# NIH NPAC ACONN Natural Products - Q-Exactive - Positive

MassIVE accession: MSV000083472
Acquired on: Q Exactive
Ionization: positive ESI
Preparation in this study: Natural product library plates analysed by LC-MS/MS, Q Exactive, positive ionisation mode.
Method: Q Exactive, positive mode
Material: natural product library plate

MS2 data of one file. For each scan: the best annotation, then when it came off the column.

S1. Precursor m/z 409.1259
175.039/1132 [C10H7O3+]
217.086/523 [C13H13O3+]
227.070/5039 [C14H11O3+]
245.081/10000 [C14H13O4+]
251.068/442 [C14H12NaO3+]
287.091/544 [C16H15O5+ from *C1c2c(ccc3ccc(=O)oc23)OC(C)(C)C1OC(C)=O]
309.073/5942 [C16H14NaO5+]
409.125/4492 [C21H22NaO7+ precursor]
S2. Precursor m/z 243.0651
121.028/465 [C7H5O2+]
149.023/10000 [C8H5O3+]
197.060/458 [C13H9O2+]
215.070/9541 [C13H11O3+]
243.065/4167 [C14H11O4+ precursor]
S3. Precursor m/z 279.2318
67.055/6636 [C5H7+]
71.086/2991 [C5H11+]
81.070/10000 [C6H9+]
85.101/3574 [C6H13+]
93.070/2125 [C7H9+]
95.086/8062 [C7H11+]
109.101/3596 [C8H13+]
113.096/2827 [C7H13O+]
147.117/2002 [C11H15+]
279.232/8931 [C18H31O2+ precursor]
S4. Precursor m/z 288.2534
57.070/312 [C4H9+]
70.065/1028 [C4H8N+]
88.076/6313 [C4H10NO+]
106.086/10000 [C4H12NO2+]
227.200/2467 [C14H27O2+]
288.253/1091 [C16H34NO3+ precursor]
S5. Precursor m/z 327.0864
149.023/624 [C8H5O3+]
177.054/685 [C10H9O3+]
178.062/1615 [C10H10O3+•]
191.070/994 [C11H11O3+]
284.068/699 [C16H12O5+•]
295.060/610 [C17H11O5+]
297.075/513 [C17H13O5+]
299.092/2231 [C17H15O5+]
312.062/1001 [C17H12O6+•]
327.086/10000 [C18H15O6+ precursor]
S6. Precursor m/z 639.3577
69.034/964 [C4H5O+]
69.070/4990 [C5H9+]
87.080/10000 [C5H11O+ from *C(O)C(C)CC]
111.044/820 [C6H7O2+]
129.054/1747 [C6H9O3+]
147.065/1309 [C6H11O4+]
165.076/1477 [C6H13O5+ from *CC(O)C(O)C(O)C(O)CO]
173.154/6870 [C10H21O2+]
229.143/2749 [C12H21O4+ from *C(=O)C(OC(=O)C(O)C(C)CC)C(C)CC]
261.133/878 [C12H21O6+]
S7. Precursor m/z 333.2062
69.070/8882 [C5H9+]
93.070/7490 [C7H9+]
97.065/4250 [C6H9O+]
119.085/3948 [C9H11+]
145.101/7290 [C11H13+]
163.075/5435 [C10H11O2+]
179.107/6411 [C11H15O2+]
189.091/10000 [C12H13O2+]
207.101/4558 [C12H15O3+]
333.206/3477 [C20H29O4+ precursor]
S8. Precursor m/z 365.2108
95.085/3774 [C7H11+]
107.085/1411 [C8H11+]
109.101/2791 [C8H13+]
119.085/2023 [C9H11+]
133.101/2430 [C10H13+]
147.117/2817 [C11H15+]
161.132/1633 [C12H17+]
163.039/10000 [C9H7O3+]
203.179/4246 [C15H23+]
365.211/2207 [C24H29O3+ precursor]
S9. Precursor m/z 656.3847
69.034/797 [C4H5O+]
69.070/5205 [C5H9+]
87.080/10000 [C5H11O+ from *C(O)C(C)CC]
111.044/867 [C6H7O2+]
129.054/1261 [C6H9O3+]
147.065/1729 [C6H11O4+]
165.076/2028 [C6H13O5+ from *CC(O)C(O)C(O)C(O)CO]
173.153/8330 [C10H21O2+]
229.143/3069 [C12H21O4+ from *C(=O)C(OC(=O)C(O)C(C)CC)C(C)CC]
261.134/1067
S10. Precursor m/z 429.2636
123.044/10000 [C7H7O2+]
149.060/4224 [C9H9O2+]
153.980/428
163.075/3696 [C10H11O2+]
165.092/482
177.091/842 [C11H13O2+]
189.091/1013 [C12H13O2+]
332.393/426
411.254/637
429.263/9575 [C26H37O5+ precursor]
S11. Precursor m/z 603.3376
69.034/1710 [C4H5O+]
69.070/5479 [C5H9+]
81.034/1538 [C5H5O+]
83.049/1947 [C5H7O+]
87.080/10000 [C5H11O+ from *C(O)C(C)CC]
111.044/1438 [C6H7O2+]
129.055/4189 [C6H9O3+]
147.065/2068 [C6H11O4+]
173.153/4722 [C10H21O2+]
229.143/1226 [C12H21O4+ from *C(=O)C(OC(=O)C(O)C(C)CC)C(C)CC]
S12. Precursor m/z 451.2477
58.924/542
119.085/810 [C9H11+]
133.101/974 [C10H13+]
255.265/756
303.139/1252 [C21H19O2+]
321.151/1586
373.216/3203 [C26H29O2+]
391.227/10000 [C26H31O3+]
451.248/2908 [C28H35O5+ precursor]
S13. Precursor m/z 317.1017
121.064/315
149.060/1995 [C9H9O2+]
151.075/775 [C9H11O2+]
179.070/8057 [C10H11O3+]
207.065/10000 [C11H11O4+]
S14. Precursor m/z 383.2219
95.085/753 [C7H11+]
107.086/421 [C8H11+]
109.101/626 [C8H13+]
119.085/617 [C9H11+]
133.101/860 [C10H13+]
147.117/999 [C11H15+]
161.133/574 [C12H17+]
163.039/10000 [C9H7O3+ from *Oc1ccc2ccc(=O)oc2c1]
203.180/1553 [C15H23+]
383.221/4575 [C24H31O4+ precursor]
S15. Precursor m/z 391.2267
121.101/593 [C9H13+]
133.101/1315 [C10H13+]
197.133/847 [C15H17+]
237.164/1150 [C18H21+]
251.179/708 [C19H23+]
252.187/1024 [C19H24+•]
327.210/641 [C25H27+]
345.221/701 [C25H29O+]
373.216/2607 [C26H29O2+]
391.227/10000 [C26H31O3+ precursor]
S16. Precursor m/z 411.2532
123.044/3528 [C7H7O2+]
149.060/4165 [C9H9O2+]
163.075/10000 [C10H11O2+]
177.090/575 [C11H13O2+]
411.252/1500 [C26H35O4+ precursor]
S17. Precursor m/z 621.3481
69.070/5112 [C5H9+]
87.080/10000 [C5H11O+]
111.044/780 [C6H7O2+]
129.054/1313 [C6H9O3+]
147.065/648 [C6H11O4+]
165.076/2791 [C6H13O5+]
173.153/7407 [C10H21O2+]
229.144/2996 [C12H21O4+]
261.133/1564 [C12H21O6+]
279.145/616 [C12H23O7+]
S18. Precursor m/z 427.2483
123.044/10000 [C7H7O2+]
147.080/439 [C10H11O+]
149.060/1760 [C9H9O2+]
161.059/1104 [C10H9O2+]
163.075/1503 [C10H11O2+]
189.091/1142 [C12H13O2+]
203.107/475 [C13H15O2+]
303.198/483
409.238/1455 [C26H33O4+]
427.248/1377 [C26H35O5+ precursor]

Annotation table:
S1 (409.1259): Level 2: (9-acetyloxy-8,8-dimethyl-2-oxo-9,10-dihydropyrano[2,3-f]chromen-10-yl) (Z)-2-methylbut-2-enoate | C21H22O7 | [M+Na]+ | c1cc2ccc3c(c2oc1=O)C(OC(=O)C(C)=CC)C(OC(C)=O)C(C)(C)O3. Class: Phenylpropanoids and polyketides > Coumarins and derivatives. Eluted at 10.7 min.
S2 (243.0651): Ion formula C14H11O4+; adduct and structure open. Eluted at 9.4 min.
S3 (279.2318): Ion formula C18H31O2+; adduct and structure open. Eluted at 9.4 min.
S4 (288.2534): [M+H]+, C16H33NO3, CCCCCCCCCCCC(=O)N(CCO)CCO, Lauryl diethanolamide [level 2] Branching and double-bond position are not determined by this spectrum. Eluted at 9.4 min.
S5 (327.0864): Ion formula C18H15O6+; adduct and structure open. Likely class: Isoflavonoids. Eluted at 9.2 min.
S6 (639.3577): [M+H]+ of C30H54O14; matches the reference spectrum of C(OC(=O)C(O)C(C)CC)(C(=O)OC(C(=O)OC(C(=O)OCC(O)C(O)C(O)C(O)CO)C(C)CC)C(C)CC)C(C)CC. Belongs to Organic acids and derivatives > Peptidomimetics. Eluted at 10.4 min.
S7 (333.2062): Ion formula C20H29O4+; adduct and structure open. Eluted at 10.6 min.
S8 (365.2108): Ion formula C24H29O3+; adduct and structure open. Likely class: Coumarins and derivatives. Confidence 1.00. Eluted at 10.7 min.
S9 (656.3847): Level 2: C30H54O14 | [M+NH4]+ | CCC(C)C(O)C(=O)OC(C(=O)OC(C(=O)OC(C(=O)OCC(O)C(O)C(O)C(O)CO)C(C)CC)C(C)CC)C(C)CC. Eluted at 10.3 min.
S10 (429.2636): Likely formula C26H36O5 ([M+H]+, ion C26H37O5+). Confidence 0.94. Eluted at 9.5 min.
S11 (603.3376): Level 2: C30H54O14 | [M+H-2H2O]+ | C(=O)(OC(C(=O)OC(C(=O)OCC(O)C(O)C(O)C(O)CO)C(C)CC)C(C)CC)C(OC(=O)C(O)C(C)CC)C(C)CC. Eluted at 9.9 min.
S12 (451.2477): Ion formula probably C28H35O5+. Eluted at 9.4 min.
S13 (317.1017): Likely formula C17H16O6 ([M+H]+, ion C17H17O6+). Confidence 0.75. Eluted at 10.4 min.
S14 (383.2219): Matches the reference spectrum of 7-[(6-hydroxy-5,5,8a-trimethyl-2-methylidene-3,4,4a,6,7,8-hexahydro-1H-naphthalen-1-yl)methoxy]chromen-2-one. Formula C24H30O4, ion [M+H]+, structure C=C1CCC2C(C)(C)C(O)CCC2(C)C1COc1ccc2ccc(=O)oc2c1. (Phenylpropanoids and polyketides / Coumarins and derivatives). Eluted at 10.6 min.
S15 (391.2267): Ion formula C26H31O3+; adduct and structure open. Eluted at 9.4 min.
S16 (411.2532): Likely formula C26H34O4 ([M+H]+, ion C26H35O4+). Confidence 0.70. Eluted at 9.5 min.
Chance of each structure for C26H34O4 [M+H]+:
- Oc1cc(O)cc(CCC=CCC=CCCCCCCCc2cc(O)cc(O)c2)c1 (in silico), p=0.17
- something else, p=0.83
S17 (621.3481): Ion formula C30H53O13+; adduct and structure open. Likely class: Peptidomimetics. Confidence 0.99. Eluted at 9.9 min.
Chance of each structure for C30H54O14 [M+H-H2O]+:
- CCC(C)C(O)C(=O)OC(C(=O)OC(C(=O)OC(C(=O)OCC(O)C(O)C(O)C(O)CO)C(C)CC)C(C)CC)C(C)CC, p=0.30
- something else, p=0.70
S18 (427.2483): Ion formula C26H35O5+; adduct and structure open. Confidence 0.97. Eluted at 9.7 min.
